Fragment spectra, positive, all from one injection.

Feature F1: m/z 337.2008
very strong, > 70 %: m/z 337.200 [precursor], 235.133 [C14H19O3+]
medium, 10–30 %: m/z 151.076 [C9H11O2+], 97.029 [C5H5O2+], 207.138 [C13H19O2+]
weak, ≤ 10 %: m/z 189.128 [C13H17O+], 305.174 [C18H25O4+], 129.055 [C6H9O3+], 175.112 [C12H15O+], 217.123 [C14H17O2+], 319.190 [C19H27O4+], 161.096 [C11H13O+], 123.080 [C8H11O+], 179.071, 287.164
Likely formula C19H28O5 ([M+H]+, ion C19H29O5+). Elutes at 471 s.

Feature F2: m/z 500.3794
very strong, > 70 %: m/z 89.060 [C4H9O2+], 133.086 [C6H13O3+]
strong, 30–70 %: m/z 327.201 [C14H31O8+], 83.086 [C6H11+], 117.091 [C6H13O2+]
medium, 10–30 %: m/z 131.070 [C6H11O3+], 177.112 [C8H17O4+], 117.055 [C5H9O3+], 465.342 [C24H49O8+], 175.133 [C9H19O3+], 97.101 [C7H13+]
weak, ≤ 10 %: m/z 145.086 [C7H13O3+], 447.347, 115.076 [C6H11O2+], 87.044 [C4H7O2+], 239.149 [C10H23O6+], 233.175 [C12H25O4+], 283.175 [C12H27O7+]
Likely formula C24H50O9 ([M+NH4]+, ion C24H54NO9+). Likely class: Organooxygen compounds. Elutes at 472 s.
Candidates for C24H50O9 [M+NH4]+, with the chance of each: 15% CCCCCCCCC(O)COCCOCCOCCOCCOCCOCCOCCO | 6% OCCCCCCCCCCOCCOCCOCCOCCOCCOCCOCCO (in silico) | 79% other

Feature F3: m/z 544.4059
very strong, > 70 %: m/z 103.075 [C5H11O2+]
strong, 30–70 %: m/z 161.117 [C8H17O3+]
medium, 10–30 %: m/z 117.091 [C6H13O2+], 117.055 [C5H9O3+], 219.160 [C11H23O4+], 131.070 [C6H11O3+], 175.133 [C9H19O3+]
weak, ≤ 10 %: m/z 89.060 [C4H9O2+], 101.060 [C5H9O2+], 447.346, 351.133, 141.091 [C8H13O2+], 115.076 [C6H11O2+], 87.044 [C4H7O2+], 512.182, 133.086 [C6H13O3+], 233.175 [C12H25O4+]
Likely formula C26H54O10 ([M+NH4]+, ion C26H58NO10+). Elutes at 473 s.

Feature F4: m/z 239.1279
very strong, > 70 %: m/z 239.128 [precursor]
strong, 30–70 %: m/z 179.107 [C11H15O2+]
medium, 10–30 %: m/z 207.102 [C12H15O3+], 133.101 [C10H13+], 193.159, 161.096 [C11H13O+], 119.086 [C9H11+], 221.154, 175.148, 135.117 [C10H15+]
weak, ≤ 10 %: m/z 163.075 [C10H11O2+], 105.033 [C7H5O+], 137.096 [C9H13O+], 165.092 [C10H13O2+], 107.085 [C8H11+], 193.123 [C12H17O2+], 147.081 [C10H11O+], 123.080 [C8H11O+]
The ion is C13H19O4+. Elutes at 475 s.

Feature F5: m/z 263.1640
very strong, > 70 %: m/z 263.163 [precursor]
medium, 10–30 %: m/z 189.091 [C12H13O2+], 245.155 [C16H21O2+], 203.144 [C14H19O+]
weak, ≤ 10 %: m/z 203.106 [C13H15O2+], 119.086 [C9H11+], 147.081 [C10H11O+], 157.102 [C12H13+], 133.101 [C10H13+], 161.097 [C11H13O+], 175.112 [C12H15O+], 185.097 [C13H13O+], 107.086 [C8H11+], 143.086 [C11H11+], 105.070 [C8H9+], 189.128 [C13H17O+], 81.070 [C6H9+], 145.101 [C11H13+]
The ion is C16H23O3+. Elutes at 477 s.

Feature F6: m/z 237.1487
very strong, > 70 %: m/z 237.149 [precursor], 219.138 [C14H19O2+]
strong, 30–70 %: m/z 109.101 [C8H13+], 191.143 [C13H19O+], 111.044 [C6H7O2+]
medium, 10–30 %: m/z 177.128 [C12H17O+], 107.086 [C8H11+], 177.091 [C11H13O2+], 163.076 [C10H11O2+], 179.107 [C11H15O2+], 159.117 [C12H15+], 93.070 [C7H9+], 133.102 [C10H13+], 149.096 [C10H13O+], 145.102 [C11H13+], 205.123 [C13H17O2+], 121.101 [C9H13+], 135.081 [C9H11O+]
The ion is C14H21O3+. Elutes at 482 s.

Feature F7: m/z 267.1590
very strong, > 70 %: m/z 217.123 [C14H17O2+]
strong, 30–70 %: m/z 249.149 [C15H21O3+], 189.128 [C13H17O+], 267.158 [precursor]
medium, 10–30 %: m/z 171.117 [C13H15+], 207.138 [C13H19O2+], 161.133 [C12H17+], 235.133 [C14H19O3+], 119.086 [C9H11+], 175.112 [C12H15O+], 193.122
weak, ≤ 10 %: m/z 133.101 [C10H13+], 161.096 [C11H13O+], 145.101 [C11H13+], 147.117 [C11H15+], 147.080 [C10H11O+], 121.101 [C9H13+], 189.092 [C12H13O2+]
Level 3: related to the [M+H]+ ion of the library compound, CC1C(=O)OC2C1CCC1(C)C(=O)C(=O)C(O)C(C)C21, with +H2 -O (-13.9793 Da). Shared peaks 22, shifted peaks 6. So [M+H]+ of C15H22O4. The scaffold is a hypothesis. Elutes at 482 s.

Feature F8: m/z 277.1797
very strong, > 70 %: m/z 81.070 [C6H9+]
strong, 30–70 %: m/z 109.065 [C7H9O+], 277.180 [precursor], 245.154 [C16H21O2+], 79.054 [C6H7+]
medium, 10–30 %: m/z 227.143 [C16H19O+], 119.086 [C9H11+], 199.148 [C15H19+], 161.096 [C11H13O+], 91.054 [C7H7+], 131.086 [C10H11+], 143.086 [C11H11+], 117.070 [C9H9+], 93.070 [C7H9+], 185.133 [C14H17+], 157.101 [C12H13+], 147.081 [C10H11O+], 139.112 [C9H15O+]
The ion is C17H25O3+. Elutes at 486 s.

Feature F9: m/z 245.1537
very strong, > 70 %: m/z 245.154 [precursor]
strong, 30–70 %: m/z 227.143 [C16H19O+], 131.086 [C10H11+]
medium, 10–30 %: m/z 185.133 [C14H17+], 117.070 [C9H9+], 143.086 [C11H11+], 199.148 [C15H19+], 209.133 [C16H17+], 157.101 [C12H13+], 183.117 [C14H15+], 145.101 [C11H13+], 163.076 [C10H11O2+], 147.081 [C10H11O+], 129.070 [C10H9+], 91.054 [C7H7+], 145.023, 185.096 [C13H13O+], 171.117 [C13H15+]
The ion is C16H21O2+. Elutes at 487 s.

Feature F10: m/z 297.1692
very strong, > 70 %: m/z 297.168 [precursor], 203.143 [C14H19O+]
strong, 30–70 %: m/z 205.123 [C13H17O2+], 247.133 [C15H19O3+], 219.138 [C14H19O2+], 177.128 [C12H17O+], 159.117 [C12H15+], 119.086 [C9H11+], 201.128 [C14H17O+], 229.123 [C15H17O2+], 279.159 [C16H23O4+]
medium, 10–30 %: m/z 223.132 [C13H19O3+], 169.086 [C9H13O3+], 107.086 [C8H11+], 161.097 [C11H13O+], 133.101 [C10H13+], 265.144 [C15H21O4+], 137.096 [C9H13O+]
Best formula C16H24O5 as [M+H]+; not identified further. Elutes at 487 s.

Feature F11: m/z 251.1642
very strong, > 70 %: m/z 99.044 [C5H7O2+]
medium, 10–30 %: m/z 133.101 [C10H13+], 251.164 [precursor], 191.143 [C13H19O+], 233.154 [C15H21O2+], 131.086 [C10H11+], 173.133 [C13H17+]
weak, ≤ 10 %: m/z 191.107 [C12H15O2+], 147.117 [C11H15+], 145.101 [C11H13+], 107.086 [C8H11+], 105.070 [C8H9+], 209.097, 175.112 [C12H15O+], 215.143 [C15H19O+], 193.123 [C12H17O2+], 159.117 [C12H15+], 157.102 [C12H13+]
Likely formula C15H22O3 ([M+H]+, ion C15H23O3+). Elutes at 489 s.

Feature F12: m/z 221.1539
very strong, > 70 %: m/z 221.154 [precursor]
strong, 30–70 %: m/z 203.143 [C14H19O+]
medium, 10–30 %: m/z 161.133 [C12H17+], 179.143 [C12H19O+], 159.117 [C12H15+]
weak, ≤ 10 %: m/z 161.096 [C11H13O+], 105.070 [C8H9+], 143.086 [C11H11+], 133.101 [C10H13+], 119.086 [C9H11+], 147.081 [C10H11O+], 129.070, 93.070 [C7H9+], 185.133 [C14H17+], 175.148 [C13H19+], 157.101 [C12H13+], 189.092, 163.112 [C11H15O+]
The ion is C14H21O2+. Elutes at 490 s.

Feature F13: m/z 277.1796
very strong, > 70 %: m/z 119.086 [C9H11+], 277.179 [precursor], 83.086 [C6H11+], 91.054 [C7H7+], 143.107 [C8H15O2+]
strong, 30–70 %: m/z 199.148 [C15H19+], 111.081 [C7H11O+], 81.070 [C6H9+], 131.086 [C10H11+], 245.154 [C16H21O2+], 99.080 [C6H11O+], 79.055 [C6H7+], 93.070 [C7H9+], 157.102 [C12H13+], 117.070 [C9H9+], 111.044 [C6H7O2+], 115.076 [C6H11O2+], 105.070 [C8H9+]
The ion is C17H25O3+. Elutes at 492 s.

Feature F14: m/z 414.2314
very strong, > 70 %: m/z 145.101 [C11H13+], 91.054 [C7H7+], 382.206 [C20H32NO4S+], 105.070 [C8H9+]
strong, 30–70 %: m/z 131.086 [C10H11+], 119.086 [C9H11+], 81.070 [C6H9+], 187.148 [C14H19+], 133.101 [C10H13+], 169.101 [C13H13+], 211.148 [C16H19+], 93.070 [C7H9+], 79.055 [C6H7+], 143.086 [C11H11+], 117.070 [C9H9+], 185.133 [C14H17+], 229.159 [C16H21O+]
medium, 10–30 %: m/z 147.117 [C11H15+]
Likely formula C21H35NO5S ([M+H]+, ion C21H36NO5S+). Elutes at 492 s.

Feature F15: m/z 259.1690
very strong, > 70 %: m/z 259.169 [precursor], 185.133 [C14H17+]
strong, 30–70 %: m/z 117.070 [C9H9+], 131.086 [C10H11+], 227.144 [C16H19O+], 143.086 [C11H11+], 209.133 [C16H17+], 183.117 [C14H15+], 157.101 [C12H13+], 199.148 [C15H19+], 129.070 [C10H9+]
medium, 10–30 %: m/z 91.054 [C7H7+], 145.101 [C11H13+], 181.101 [C14H13+], 185.097 [C13H13O+], 167.086, 81.070 [C6H9+], 93.070 [C7H9+]
The ion is C17H23O2+. Elutes at 495 s.

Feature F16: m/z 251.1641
very strong, > 70 %: m/z 193.123 [C12H17O2+], 251.164 [precursor]
strong, 30–70 %: m/z 233.154 [C15H21O2+], 191.143 [C13H19O+], 191.107 [C12H15O2+], 145.101 [C11H13+], 173.133 [C13H17+], 147.117 [C11H15+], 119.086 [C9H11+]
medium, 10–30 %: m/z 175.112 [C12H15O+], 159.117 [C12H15+], 163.112 [C11H15O+], 107.086 [C8H11+], 99.044 [C5H7O2+], 133.101 [C10H13+], 123.081 [C8H11O+], 149.096 [C10H13O+], 215.144 [C15H19O+]
The ion is C15H23O3+. Elutes at 495 s.

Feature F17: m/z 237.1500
very strong, > 70 %: m/z 237.149 [precursor]
strong, 30–70 %: m/z 179.107 [C11H15O2+], 195.138 [C12H19O2+], 177.128 [C12H17O+], 149.133 [C11H17+], 159.117 [C12H15+]
medium, 10–30 %: m/z 107.086 [C8H11+], 111.044 [C6H7O2+], 121.101 [C9H13+], 219.139 [C14H19O2+], 109.101 [C8H13+], 83.086 [C6H11+], 161.096 [C11H13O+], 83.049 [C5H7O+], 137.096 [C9H13O+], 95.086 [C7H11+], 133.101 [C10H13+], 191.144 [C13H19O+]
The ion is C14H21O3+. Elutes at 496 s.

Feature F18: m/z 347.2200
very strong, > 70 %: m/z 113.060 [C6H9O2+], 95.049 [C6H7O+], 83.049 [C5H7O+], 203.144 [C14H19O+], 133.101 [C10H13+], 177.092 [C11H13O2+]
strong, 30–70 %: m/z 85.065 [C5H9O+], 119.086 [C9H11+], 189.128 [C13H17O+], 111.044 [C6H7O2+], 149.096 [C10H13O+], 329.174, 121.101 [C9H13+], 137.096 [C9H13O+], 107.086 [C8H11+], 347.221 [precursor], 147.080 [C10H11O+], 231.138 [C15H19O2+]
The ion is C21H31O4+. Elutes at 497 s.

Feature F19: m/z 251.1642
very strong, > 70 %: m/z 251.164 [precursor]
medium, 10–30 %: m/z 175.112 [C12H15O+], 205.159 [C14H21O+], 147.117 [C11H15+], 215.143 [C15H19O+], 233.154 [C15H21O2+]
weak, ≤ 10 %: m/z 157.101 [C12H13+], 197.133 [C15H17+], 187.148 [C14H19+], 145.101 [C11H13+], 163.112 [C11H15O+], 105.070 [C8H9+], 173.133 [C13H17+], 191.143 [C13H19O+], 119.086 [C9H11+], 191.107 [C12H15O2+], 149.097 [C10H13O+], 123.080 [C8H11O+]
The ion is C15H23O3+. Elutes at 501 s.

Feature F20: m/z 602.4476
very strong, > 70 %: m/z 117.091 [C6H13O2+]
strong, 30–70 %: m/z 103.075 [C5H11O2+], 175.133 [C9H19O3+]
medium, 10–30 %: m/z 161.117 [C8H17O3+], 115.075 [C6H11O2+], 447.347, 219.159 [C11H23O4+], 101.060 [C5H9O2+], 117.055 [C5H9O3+]
weak, ≤ 10 %: m/z 233.175 [C12H25O4+], 87.044 [C4H7O2+], 131.071 [C6H11O3+], 99.081 [C6H11O+], 101.096 [C6H13O+], 145.086 [C7H13O3+], 448.352, 277.200, 89.060
Likely formula C29H60O11 ([M+NH4]+, ion C29H64NO11+). Elutes at 502 s.

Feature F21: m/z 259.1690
very strong, > 70 %: m/z 259.170 [precursor], 185.133 [C14H17+]
strong, 30–70 %: m/z 143.086 [C11H11+], 195.102, 199.149 [C15H19+], 131.086 [C10H11+], 227.145, 117.070 [C9H9+], 149.096 [C10H13O+], 157.101 [C12H13+], 177.091 [C11H13O2+], 183.117 [C14H15+], 209.133 [C16H17+], 145.101 [C11H13+]
medium, 10–30 %: m/z 129.070 [C10H9+], 167.107 [C10H15O2+], 107.086 [C8H11+], 185.097 [C13H13O+]
The ion is C17H23O2+. Elutes at 502 s.

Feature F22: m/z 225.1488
very strong, > 70 %: m/z 207.138 [C13H19O2+], 99.044 [C5H7O2+]
strong, 30–70 %: m/z 109.101 [C8H13+], 121.101 [C9H13+], 225.149 [precursor], 193.123 [C12H17O2+], 147.117 [C11H15+]
medium, 10–30 %: m/z 119.086 [C9H11+], 165.128 [C11H17O+], 165.091 [C10H13O2+], 161.133 [C12H17+], 189.128 [C13H17O+], 143.026, 179.143 [C12H19O+], 107.086 [C8H11+], 95.086 [C7H11+], 95.049 [C6H7O+], 105.070 [C8H9+]
Likely formula C13H20O3 ([M+H]+, ion C13H21O3+). Elutes at 505 s.

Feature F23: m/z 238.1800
very strong, > 70 %: m/z 238.181 [precursor]
strong, 30–70 %: m/z 111.081 [C7H11O+], 206.154 [C13H20NO+]
medium, 10–30 %: m/z 119.086 [C9H11+], 161.133 [C12H17+], 81.070 [C6H9+], 163.112 [C11H15O+], 189.128 [C13H17O+], 164.107 [C10H14NO+]
weak, ≤ 10 %: m/z 221.154 [C14H21O2+], 107.086 [C8H11+], 135.117 [C10H15+], 93.070 [C7H9+], 147.117 [C11H15+], 95.086 [C7H11+], 79.054 [C6H7+], 102.055 [C4H8NO2+], 179.143 [C12H19O+]
The ion is C14H24NO2+. Elutes at 519 s.

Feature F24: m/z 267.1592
very strong, > 70 %: m/z 123.044 [C7H7O2+], 253.144 [C14H21O4+]
strong, 30–70 %: m/z 235.133 [C14H19O3+], 267.158 [precursor], 161.133 [C12H17+], 189.128 [C13H17O+]
medium, 10–30 %: m/z 107.086 [C8H11+], 119.086 [C9H11+], 207.138 [C13H19O2+], 147.081 [C10H11O+], 171.117 [C13H15+], 133.101 [C10H13+], 175.076, 217.122 [C14H17O2+], 121.101 [C9H13+], 199.112 [C14H15O+], 123.081 [C8H11O+], 147.117 [C11H15+]
The ion is C15H23O4+. Elutes at 521 s.

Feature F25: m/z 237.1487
very strong, > 70 %: m/z 177.128 [C12H17O+], 163.112 [C11H15O+], 237.149 [precursor]
strong, 30–70 %: m/z 205.123, 159.117 [C12H15+], 219.139 [C14H19O2+], 135.117 [C10H15+], 107.086 [C8H11+], 121.101 [C9H13+], 163.076 [C10H11O2+], 145.101 [C11H13+], 133.101 [C10H13+], 173.060, 149.096 [C10H13O+]
medium, 10–30 %: m/z 155.107, 111.044 [C6H7O2+], 205.087, 131.086 [C10H11+]
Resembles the [M+H-H2O]+ spectrum of Walleminone (C=C1CC(O)C(O)C(C)C(=O)CC2C1CC2(C)C, m/z 235.1693); the precursor differs by +O -CH2. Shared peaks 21, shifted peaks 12. Ion formula C14H21O3+. The scaffold is a hypothesis. Elutes at 523 s.

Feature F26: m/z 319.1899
very strong, > 70 %: m/z 319.189 [precursor]
strong, 30–70 %: m/z 221.154 [C14H21O2+], 97.029 [C5H5O2+]
medium, 10–30 %: m/z 161.097 [C11H13O+], 231.138 [C15H19O2+], 217.123 [C14H17O2+], 287.164 [C18H23O3+], 203.144 [C14H19O+], 165.091 [C10H13O2+], 119.086 [C9H11+], 189.128 [C13H17O+], 161.060 [C10H9O2+], 137.096 [C9H13O+]
weak, ≤ 10 %: m/z 301.180 [C19H25O3+], 133.101 [C10H13+], 175.113 [C12H15O+], 191.144 [C13H19O+], 135.081 [C9H11O+]
The ion is C19H27O4+. Elutes at 527 s.

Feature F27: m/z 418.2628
very strong, > 70 %: m/z 386.237 [C20H36NO4S+]
strong, 30–70 %: m/z 95.086 [C7H11+], 109.101 [C8H13+], 81.070 [C6H9+], 400.253 [C21H38NO4S+]
medium, 10–30 %: m/z 265.216 [C17H29O2+], 233.190 [C16H25O+], 215.180 [C16H23+], 121.101 [C9H13+], 123.117 [C9H15+], 135.117 [C10H15+], 340.232 [C19H34NO2S+], 93.070 [C7H9+], 149.096 [C10H13O+], 107.086 [C8H11+], 133.102 [C10H13+], 149.133 [C11H17+], 326.215 [C18H32NO2S+]
Likely formula C21H39NO5S ([M+H]+, ion C21H40NO5S+). Elutes at 529 s.

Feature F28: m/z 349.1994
very strong, > 70 %: m/z 349.200 [precursor]
medium, 10–30 %: m/z 107.086 [C8H11+], 167.107 [C10H15O2+]
weak, ≤ 10 %: m/z 121.101 [C9H13+], 131.086 [C10H11+], 93.070 [C7H9+], 81.070 [C6H9+], 149.096 [C10H13O+], 119.086 [C9H11+], 133.101 [C10H13+], 91.054 [C7H7+], 145.101 [C11H13+], 105.070 [C8H9+], 95.086 [C7H11+], 159.117 [C12H15+], 331.190 [C20H27O4+], 161.097, 117.070 [C9H9+]
Level 3: related to the [M+H]+ ion of 7-ethenyl-1,4a,7-trimethyl-6-oxo-2,3,4,8,8a,9,10,10a-octahydrophenanthrene-1-carboxylic acid, C=CC1(C)CC2=C(CC1=O)C1(C)CCCC(C)(C(=O)O)C1CC2, with +O2 (+31.9898 Da). (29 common, 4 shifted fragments) Formula C20H28O5, [M+H]+. The scaffold is a hypothesis. Elutes at 531 s.

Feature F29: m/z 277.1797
very strong, > 70 %: m/z 137.060 [C8H9O2+]
strong, 30–70 %: m/z 277.178 [precursor]
medium, 10–30 %: m/z 81.070 [C6H9+], 111.044 [C6H7O2+]
weak, ≤ 10 %: m/z 161.096 [C11H13O+], 109.065 [C7H9O+], 231.175 [C16H23O+], 175.112 [C12H15O+], 119.086 [C9H11+], 245.154 [C16H21O2+], 93.070 [C7H9+], 133.102 [C10H13+], 147.117 [C11H15+], 95.086 [C7H11+], 107.086 [C8H11+], 131.086 [C10H11+], 79.054 [C6H7+], 203.180 [C15H23+]
The ion is C17H25O3+. Elutes at 532 s.

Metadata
Sample origin: Pseudo-nitzschia delicatissima
Acquired on: Q-Exactive
Sample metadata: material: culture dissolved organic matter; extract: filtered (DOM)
Title: Pseudonitzschia Metabolomes
MassIVE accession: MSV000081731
